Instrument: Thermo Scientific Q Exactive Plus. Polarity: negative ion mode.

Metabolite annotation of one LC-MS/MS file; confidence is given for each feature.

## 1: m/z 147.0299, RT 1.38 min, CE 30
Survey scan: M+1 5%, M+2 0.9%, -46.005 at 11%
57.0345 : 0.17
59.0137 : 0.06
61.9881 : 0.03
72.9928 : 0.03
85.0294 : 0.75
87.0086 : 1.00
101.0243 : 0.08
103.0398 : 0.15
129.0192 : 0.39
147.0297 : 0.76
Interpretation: C5H8O5, seen as [M-H]-. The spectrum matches Citramalic acid, CC(O)(CC(=O)O)C(=O)O (MSI level 2).
Peaks: 147.0297 = precursor | 129.0192 = C5H5O4- (H2O lost) | 103.0398 = C4H7O3- (CO2 lost) | 101.0243 = C4H5O3- (CH2O2 lost) | 87.0086 = C3H3O3- (C2H4O2 lost) | 85.0294 = C4H5O2- (CH2O3 lost) | 59.0137 = C2H3O2- acetate or sugar cross-ring ion | 57.0345 = C3H5O- (C2H2O4 lost)

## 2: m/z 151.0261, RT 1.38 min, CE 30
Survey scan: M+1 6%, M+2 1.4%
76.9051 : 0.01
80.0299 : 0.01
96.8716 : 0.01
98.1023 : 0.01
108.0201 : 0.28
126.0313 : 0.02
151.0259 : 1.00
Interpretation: The ion is C5H3N4O2-. May be an in-source fragment. Estimated probability 1.00.
Peaks: 151.0259 = precursor | 108.0201 = C4H2N3O- (HNCO lost)

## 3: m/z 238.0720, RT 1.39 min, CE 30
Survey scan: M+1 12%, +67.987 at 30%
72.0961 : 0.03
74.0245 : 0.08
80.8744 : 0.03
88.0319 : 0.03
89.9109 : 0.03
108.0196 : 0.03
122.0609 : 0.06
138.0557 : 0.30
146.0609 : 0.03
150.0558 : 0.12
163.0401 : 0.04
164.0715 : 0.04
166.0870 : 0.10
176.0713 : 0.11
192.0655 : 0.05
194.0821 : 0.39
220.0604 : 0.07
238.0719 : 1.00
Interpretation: The ion is C11H12NO5-. Estimated probability 1.00.
Peaks: 238.0719 = precursor | 220.0604 = C11H10NO4- (H2O lost) | 194.0821 = C10H12NO3- (CO2 lost) | 192.0655 = C10H10NO3- (CH2O2 lost) | 176.0713 = C10H10NO2- (CH2O3 lost) | 166.0870 = C9H12NO2- (C2O3 lost) | 164.0715 = C9H10NO2- (C2H2O3 lost) | 163.0401 = C9H7O3- (C2H5NO2 lost) | 150.0558 = C8H8NO2- (C3H4O3 lost) | 146.0609 = C9H8NO- (C2H4O4 lost) | 138.0557 = C7H8NO2- | 122.0609 = C7H8NO- | 74.0245 = C2H4NO2-

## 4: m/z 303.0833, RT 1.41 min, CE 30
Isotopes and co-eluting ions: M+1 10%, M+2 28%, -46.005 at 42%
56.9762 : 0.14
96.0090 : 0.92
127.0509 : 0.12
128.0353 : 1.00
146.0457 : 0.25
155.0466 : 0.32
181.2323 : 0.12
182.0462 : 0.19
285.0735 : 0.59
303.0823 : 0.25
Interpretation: [M-H]-, C11H16N2O8, C(CC(=O)O)C(NC(=O)C(CC(=O)O)NC(C)=O)C(=O)O, spaglumic acid [level 2].
Peaks: 303.0823 = precursor | 182.0462 = C8H8NO4- | 155.0466 = C6H7N2O3- | 146.0457 = C5H8NO4- from *NC(CCC(=O)O)C(=O)O | 128.0353 = C5H6NO3- from *C(CC(=O)O)NC(C)=O | 96.0090 = C4H2NO2-

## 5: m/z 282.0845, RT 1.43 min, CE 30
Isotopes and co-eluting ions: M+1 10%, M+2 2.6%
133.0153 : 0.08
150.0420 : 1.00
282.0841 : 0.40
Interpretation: Putatively Guanosine (C10H13N5O5, [M-H]-): Nc1nc(=O)c2ncn(C3OC(CO)C(O)C3O)c2[nH]1.
Peaks: 282.0841 = precursor | 150.0420 = C5H4N5O- from *n1cnc2c(=O)nc(N)[nH]c21

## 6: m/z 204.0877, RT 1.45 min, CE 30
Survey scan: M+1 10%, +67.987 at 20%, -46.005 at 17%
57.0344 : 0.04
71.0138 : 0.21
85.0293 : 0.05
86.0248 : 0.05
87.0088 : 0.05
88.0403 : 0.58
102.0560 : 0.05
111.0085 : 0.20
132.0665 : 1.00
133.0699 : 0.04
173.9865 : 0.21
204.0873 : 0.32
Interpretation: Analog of pantothenic acid (CC(C)(CO)C(O)C(=O)NCCC(=O)O); mass difference -14.0157, -CH2. 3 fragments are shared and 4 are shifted. Ion C8H14NO5-, neutral C8H15NO5. The scaffold is a hypothesis.
Peaks: 204.0873 = precursor | 132.0665 = C5H10NO3- (C3H4O2 lost) | 102.0560 = C4H8NO2- | 88.0403 = C3H6NO2- | 85.0293 = C4H5O2- | 71.0138 = C3H3O2- | 57.0344 = C3H5O-

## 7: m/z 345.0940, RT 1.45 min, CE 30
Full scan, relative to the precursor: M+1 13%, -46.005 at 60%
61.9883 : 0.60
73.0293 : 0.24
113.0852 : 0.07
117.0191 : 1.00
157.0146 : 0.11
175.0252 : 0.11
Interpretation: Tentative composition C13H17N2O9-. Another ion of the same compound would help confirm this. Estimated probability 0.68.
Peaks: 175.0252 = C6H7O6- | 157.0146 = C6H5O5- | 117.0191 = C4H5O4- | 73.0293 = C3H5O2-

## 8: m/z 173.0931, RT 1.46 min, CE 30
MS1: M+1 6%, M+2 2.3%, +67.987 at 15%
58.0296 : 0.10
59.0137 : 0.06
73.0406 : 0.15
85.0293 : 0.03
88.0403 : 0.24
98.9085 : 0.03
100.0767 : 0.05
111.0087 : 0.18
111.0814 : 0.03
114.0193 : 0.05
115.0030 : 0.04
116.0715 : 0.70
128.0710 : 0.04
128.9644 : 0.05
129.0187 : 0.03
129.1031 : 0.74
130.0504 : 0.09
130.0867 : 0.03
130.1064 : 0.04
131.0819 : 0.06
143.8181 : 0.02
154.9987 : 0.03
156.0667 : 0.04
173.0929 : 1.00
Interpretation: The ion is C7H13N2O3-. Estimated probability 1.00.
Peaks: 173.0929 = precursor | 156.0667 = C7H10NO3- (NH3 lost) | 131.0819 = C5H11N2O2- (C2H2O lost) | 130.0504 = C5H8NO3- (C2H5N lost) | 129.1031 = C6H13N2O- (CO2 lost) | 128.0710 = C6H10NO2- (CH3NO lost) | 116.0715 = C5H10NO2- (C2H3NO lost) | 114.0193 = C4H4NO3- (C3H9N lost) | 100.0767 = C5H10NO- (C2H3NO2 lost) | 88.0403 = C3H6NO2- (C4H7NO lost) | 73.0406 = C2H5N2O- | 59.0137 = C2H3O2- | 58.0296 = C2H4NO-

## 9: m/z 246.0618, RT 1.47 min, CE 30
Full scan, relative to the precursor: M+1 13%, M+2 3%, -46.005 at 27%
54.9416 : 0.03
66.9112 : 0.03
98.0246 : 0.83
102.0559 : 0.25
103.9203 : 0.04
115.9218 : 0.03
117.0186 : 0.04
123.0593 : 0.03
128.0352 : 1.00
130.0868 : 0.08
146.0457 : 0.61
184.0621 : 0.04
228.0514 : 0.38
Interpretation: The ion is C9H12NO7-. Class: Carboxylic acids and derivatives. Estimated probability 1.00.
Peaks: 228.0514 = C9H10NO6- (H2O lost) | 184.0621 = C8H10NO4- (CH2O3 lost) | 146.0457 = C5H8NO4- | 130.0868 = C6H12NO2- | 128.0352 = C5H6NO3- | 102.0559 = C4H8NO2- | 98.0246 = C4H4NO2-

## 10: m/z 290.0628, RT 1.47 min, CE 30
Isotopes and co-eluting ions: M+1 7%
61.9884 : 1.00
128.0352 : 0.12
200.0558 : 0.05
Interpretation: The ion is best explained as C9H12N3O8-.
Peaks: 200.0558 = C8H10NO5- (CH2N2O3 lost) | 128.0352 = C5H6NO3-

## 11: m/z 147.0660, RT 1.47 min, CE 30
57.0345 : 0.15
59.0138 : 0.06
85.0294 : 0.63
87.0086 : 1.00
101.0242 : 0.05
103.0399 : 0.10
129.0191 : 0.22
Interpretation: The ion is C6H11O4-. Estimated probability 1.00.
Peaks: 103.0399 = C4H7O3- (C2H4O lost) | 101.0242 = C4H5O3- (C2H6O lost) | 87.0086 = C3H3O3- (C3H8O lost) | 85.0294 = C4H5O2- (C2H6O2 lost) | 59.0138 = C2H3O2- (C4H8O2 lost) | 57.0345 = C3H5O- (C3H6O3 lost)

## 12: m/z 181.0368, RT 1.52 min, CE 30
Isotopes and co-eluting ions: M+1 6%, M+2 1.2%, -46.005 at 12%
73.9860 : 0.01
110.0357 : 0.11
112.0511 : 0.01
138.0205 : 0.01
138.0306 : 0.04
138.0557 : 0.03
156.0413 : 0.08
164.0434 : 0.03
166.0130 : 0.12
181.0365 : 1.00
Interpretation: The ion is C6H5N4O3-. Estimated probability 1.00.
Peaks: 181.0365 = precursor | 138.0306 = C5H4N3O2- (HNCO lost) | 110.0357 = C4H4N3O- (C2HNO2 lost)

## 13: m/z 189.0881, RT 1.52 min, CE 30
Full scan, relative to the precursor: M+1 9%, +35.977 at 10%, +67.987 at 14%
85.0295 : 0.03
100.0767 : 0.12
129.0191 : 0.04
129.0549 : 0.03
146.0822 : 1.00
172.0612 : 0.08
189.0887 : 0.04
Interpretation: C7H13N2O4-; most likely C7H14N2O4 as [M-H]-. No structure assigned. Class: Carboxylic acids and derivatives. Estimated probability 0.99.
Peaks: 189.0887 = precursor | 172.0612 = C7H10NO4- (NH3 lost) | 146.0822 = C6H12NO3- (HNCO lost) | 100.0767 = C5H10NO- (C2H3NO3 lost)

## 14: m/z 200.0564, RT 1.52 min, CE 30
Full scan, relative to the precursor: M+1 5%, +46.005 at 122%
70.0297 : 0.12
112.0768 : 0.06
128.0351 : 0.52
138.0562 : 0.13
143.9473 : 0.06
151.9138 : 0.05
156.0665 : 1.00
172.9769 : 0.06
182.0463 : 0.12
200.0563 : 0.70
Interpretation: The ion is C8H10NO5-. Estimated probability 1.00.
Peaks: 200.0563 = precursor | 182.0463 = C8H8NO4- (H2O lost) | 156.0665 = C7H10NO3- (CO2 lost) | 138.0562 = C7H8NO2- (CH2O3 lost) | 128.0351 = C5H6NO3- (C3H4O2 lost) | 112.0768 = C6H10NO- (C2O4 lost) | 70.0297 = C3H4NO-

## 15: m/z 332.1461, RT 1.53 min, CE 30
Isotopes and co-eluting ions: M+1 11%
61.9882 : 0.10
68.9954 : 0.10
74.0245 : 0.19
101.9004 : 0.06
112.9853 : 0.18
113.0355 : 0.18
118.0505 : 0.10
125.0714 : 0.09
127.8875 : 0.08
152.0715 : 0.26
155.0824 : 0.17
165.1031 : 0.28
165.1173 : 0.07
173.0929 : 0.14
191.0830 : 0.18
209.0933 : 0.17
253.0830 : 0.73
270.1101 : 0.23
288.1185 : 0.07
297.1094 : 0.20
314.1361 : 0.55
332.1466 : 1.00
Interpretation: The ion is C13H22N3O7-. Estimated probability 1.00.
Peaks: 332.1466 = precursor | 314.1361 = C13H20N3O6- (H2O lost) | 297.1094 = C13H17N2O6- (H2O + NH3 lost) | 270.1101 = C11H16N3O5- (C2H6O2 lost) | 253.0830 = C11H13N2O5- (C2H9NO2 lost) | 209.0933 = C10H13N2O3- | 191.0830 = C10H11N2O2- | 173.0929 = C7H13N2O3- | 165.1031 = C9H13N2O- | 155.0824 = C7H11N2O2- | 152.0715 = C8H10NO2- | 125.0714 = C6H9N2O- | 118.0505 = C4H8NO3- | 113.0355 = C4H5N2O2- | 74.0245 = C2H4NO2-

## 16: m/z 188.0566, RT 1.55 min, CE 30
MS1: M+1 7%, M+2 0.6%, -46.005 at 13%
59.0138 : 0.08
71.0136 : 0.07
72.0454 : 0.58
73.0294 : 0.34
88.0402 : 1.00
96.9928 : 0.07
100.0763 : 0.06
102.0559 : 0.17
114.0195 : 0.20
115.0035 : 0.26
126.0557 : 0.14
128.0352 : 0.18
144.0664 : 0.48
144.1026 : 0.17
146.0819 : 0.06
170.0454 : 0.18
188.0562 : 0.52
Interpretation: The ion is C7H10NO5-. Estimated probability 1.00.
Peaks: 188.0562 = precursor | 170.0454 = C7H8NO4- (H2O lost) | 144.0664 = C6H10NO3- (CO2 lost) | 128.0352 = C5H6NO3- (C2H4O2 lost) | 126.0557 = C6H8NO2- (CH2O3 lost) | 115.0035 = C4H3O4- (C3H7NO lost) | 114.0195 = C4H4NO3- (C3H6O2 lost) | 102.0559 = C4H8NO2- (C3H2O3 lost) | 100.0763 = C5H10NO- (C2O4 lost) | 96.9928 = C4HO3- (C3H9NO2 lost) | 88.0402 = C3H6NO2- | 73.0294 = C3H5O2- | 72.0454 = C3H6NO- | 71.0136 = C3H3O2- | 59.0138 = C2H3O2-

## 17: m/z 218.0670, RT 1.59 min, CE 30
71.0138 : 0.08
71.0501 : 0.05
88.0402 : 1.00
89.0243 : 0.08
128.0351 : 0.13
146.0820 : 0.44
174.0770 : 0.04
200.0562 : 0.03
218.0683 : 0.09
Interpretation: The ion is C8H12NO6-. Estimated probability 1.00.
Peaks: 218.0683 = precursor | 174.0770 = C7H12NO4- (CO2 lost) | 146.0820 = C6H12NO3- (C2O3 lost) | 128.0351 = C5H6NO3- (C3H6O3 lost) | 89.0243 = C3H5O3- | 88.0402 = C3H6NO2- | 71.0501 = C4H7O- | 71.0138 = C3H3O2-

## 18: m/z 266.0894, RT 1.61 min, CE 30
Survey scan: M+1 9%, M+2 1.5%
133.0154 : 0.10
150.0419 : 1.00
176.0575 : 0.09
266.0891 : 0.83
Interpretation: Level 2: 2'-Deoxyguanosine | C10H13N5O4 | [M-H]- | N=c1nc(O)c2ncn(C3CC(O)C(CO)O3)c2[nH]1.
Peaks: 266.0891 = precursor | 176.0575 = C7H6N5O- (C3H6O3 lost) | 150.0419 = C5H4N5O- from *n1cnc2c(O)nc(=N)[nH]c21

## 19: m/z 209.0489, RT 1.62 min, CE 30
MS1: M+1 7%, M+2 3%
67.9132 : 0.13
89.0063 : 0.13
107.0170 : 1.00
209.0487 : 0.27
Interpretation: The ion is C7H13O5S-. Estimated probability 0.99.
Structure candidates, most likely first: 4-(2,3-dihydroxypropylsulfanyl)-2-hydroxybutanoic acid, O=C(O)C(O)CCSCC(O)CO as [M-H]- (0.13) | 3-(2,3-dihydroxypropylsulfanyl)propanal, O=CCCSCC(O)CO as [M+HCOO]- (0.04) | something else (0.83)
Peaks: 209.0487 = precursor | 107.0170 = C3H7O2S- | 89.0063 = C3H5OS-

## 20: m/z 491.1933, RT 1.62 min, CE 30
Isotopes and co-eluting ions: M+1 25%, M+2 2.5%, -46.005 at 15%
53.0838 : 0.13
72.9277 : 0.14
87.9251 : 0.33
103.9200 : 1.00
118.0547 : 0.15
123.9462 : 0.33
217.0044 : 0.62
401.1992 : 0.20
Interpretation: Not annotated.
